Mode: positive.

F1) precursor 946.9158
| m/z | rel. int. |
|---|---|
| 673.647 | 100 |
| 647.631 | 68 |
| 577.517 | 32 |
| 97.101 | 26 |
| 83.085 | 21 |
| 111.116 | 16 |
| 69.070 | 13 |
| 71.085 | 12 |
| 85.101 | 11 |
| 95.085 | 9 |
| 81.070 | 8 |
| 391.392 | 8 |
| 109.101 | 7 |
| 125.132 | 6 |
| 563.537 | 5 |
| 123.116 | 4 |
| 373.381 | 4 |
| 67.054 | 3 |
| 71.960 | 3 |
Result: Ion formula probably C61H120NO5+.
Peak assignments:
  69.070 = C5H9+
  71.085 = C5H11+
  81.070 = C6H9+
  83.085 = C6H11+
  85.101 = C6H13+
  95.085 = C7H11+
  97.101 = C7H13+
  109.101 = C8H13+
  111.116 = C8H15+
  123.116 = C9H15+
  125.132 = C9H17+
  391.392 = C27H51O+
  563.537 = C37H71O3+
  577.517 = C37H69O4+
  647.631 = C43H83O3+
  673.647 = C45H85O3+

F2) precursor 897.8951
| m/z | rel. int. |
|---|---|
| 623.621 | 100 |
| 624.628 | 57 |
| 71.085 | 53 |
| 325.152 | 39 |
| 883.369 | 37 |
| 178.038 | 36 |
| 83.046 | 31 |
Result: Unassigned.

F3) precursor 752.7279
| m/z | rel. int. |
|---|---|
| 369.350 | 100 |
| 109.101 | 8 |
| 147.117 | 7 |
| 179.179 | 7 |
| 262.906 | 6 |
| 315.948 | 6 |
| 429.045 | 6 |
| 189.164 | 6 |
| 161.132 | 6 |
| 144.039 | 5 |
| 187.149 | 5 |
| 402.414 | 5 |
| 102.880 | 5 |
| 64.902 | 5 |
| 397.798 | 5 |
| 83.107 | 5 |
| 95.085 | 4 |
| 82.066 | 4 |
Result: CE 24:1, C51H90O2, [M+NH4]+; cholesteryl ester by its class-specific fragments. Double-bond position and branching are not determined.
Peak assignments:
  95.085 = C7H11+
  109.101 = C8H13+
  147.117 = C11H15+
  161.132 = C12H17+
  179.179 = C13H23+
  369.350 = C27H45+

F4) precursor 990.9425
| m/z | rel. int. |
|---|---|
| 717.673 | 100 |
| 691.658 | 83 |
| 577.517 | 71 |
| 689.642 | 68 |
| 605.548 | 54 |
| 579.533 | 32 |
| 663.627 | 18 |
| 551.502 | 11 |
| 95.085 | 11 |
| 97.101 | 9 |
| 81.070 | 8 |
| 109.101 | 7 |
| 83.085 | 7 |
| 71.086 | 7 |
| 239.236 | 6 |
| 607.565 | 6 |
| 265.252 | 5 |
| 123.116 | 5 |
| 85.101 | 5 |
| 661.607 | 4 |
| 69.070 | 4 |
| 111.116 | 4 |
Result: Level 3: TG 60:1 | C63H120O6 | [M+NH4]+.
Peak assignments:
  71.086 = C5H11+
  81.070 = C6H9+
  83.085 = C6H11+
  85.101 = C6H13+
  95.085 = C7H11+
  97.101 = C7H13+
  109.101 = C8H13+
  123.116 = C9H15+
  239.236 = C16H31O+
  265.252 = C18H33O+
  551.502 = C35H67O4+
  577.517 = C37H69O4+
  579.533 = C37H71O4+
  605.548 = C39H73O4+
  607.565 = C39H75O4+
  663.627 = C43H83O4+
  689.642 = C45H85O4+
  691.658 = C45H87O4+
  717.673 = C47H89O4+

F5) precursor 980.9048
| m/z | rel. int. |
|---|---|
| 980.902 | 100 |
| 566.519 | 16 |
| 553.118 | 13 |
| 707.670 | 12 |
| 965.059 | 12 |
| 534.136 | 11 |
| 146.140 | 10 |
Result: Unknown.

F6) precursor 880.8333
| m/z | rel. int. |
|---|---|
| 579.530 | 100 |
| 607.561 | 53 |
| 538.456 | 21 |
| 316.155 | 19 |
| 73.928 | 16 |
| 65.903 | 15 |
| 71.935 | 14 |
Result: [M+NH4]+ of TG 52:0, C55H106O6 (rule-based lipid annotation).
Peak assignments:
  607.561 = C39H75O4+

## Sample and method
Organism: Homo sapiens
Instrument: Thermo Q Exactive Orbitrap
Genotype: THEM6 overexpression
Material: prostate cancer cells
Strain: CWR22res
Extract: butanol-methanol 1:1
Run details: condition: CWR22res_T6_OE; chromatography: Reversed phase; Acquity CSH C18 (100 x 2.1mm, 1.7um)
Title: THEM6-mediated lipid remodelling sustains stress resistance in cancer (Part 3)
